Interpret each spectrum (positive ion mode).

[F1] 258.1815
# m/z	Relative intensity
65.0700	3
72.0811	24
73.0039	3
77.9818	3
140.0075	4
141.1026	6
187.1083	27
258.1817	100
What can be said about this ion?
Ion formula C12H24N3O3+; adduct and structure open. Another ion of the same compound would help confirm this. Estimated probability 0.94. Observed at 77 s.
Fragment ions: m/z 72.0811 C4H10N+; m/z 141.1026 C7H13N2O+; m/z 187.1083 C8H15N2O3+; m/z 258.1817 C12H24N3O3+ precursor

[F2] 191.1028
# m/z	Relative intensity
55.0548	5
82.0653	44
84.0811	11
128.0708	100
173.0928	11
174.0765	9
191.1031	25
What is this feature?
[M+H]+ of 2,6-diaminopimelic acid (C7H14N2O4); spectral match. NC(CCCC(N)C(=O)O)C(=O)O. Class: Carboxylic acids and derivatives. Observed at 77 s.
Fragment ions: m/z 55.0548 C4H7+; m/z 82.0653 C5H8N+; m/z 84.0811 C5H10N+; m/z 128.0708 C6H10NO2+; m/z 173.0928 C7H13N2O3+; m/z 174.0765 C7H12NO4+; m/z 191.1031 C7H15N2O4+ precursor

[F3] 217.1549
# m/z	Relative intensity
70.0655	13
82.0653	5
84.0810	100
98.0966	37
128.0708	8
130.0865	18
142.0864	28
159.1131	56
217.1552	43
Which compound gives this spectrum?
Ion formula C10H21N2O3+; adduct and structure open. Class: Carboxylic acids and derivatives. Estimated probability 0.98. Observed at 78 s.
Fragment ions: m/z 70.0655 C4H8N+; m/z 82.0653 C5H8N+; m/z 84.0810 C5H10N+; m/z 98.0966 C6H12N+; m/z 128.0708 C6H10NO2+; m/z 130.0865 C6H12NO2+; m/z 142.0864 C7H12NO2+; m/z 159.1131 C7H15N2O2+; m/z 217.1552 C10H21N2O3+ precursor

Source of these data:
Organism: Camellia sinensis
Acquired on: Thermo Q-Exactive Focus
Preparation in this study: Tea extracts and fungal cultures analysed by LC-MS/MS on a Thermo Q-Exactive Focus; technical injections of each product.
Run details: material: dark tea leaves
Data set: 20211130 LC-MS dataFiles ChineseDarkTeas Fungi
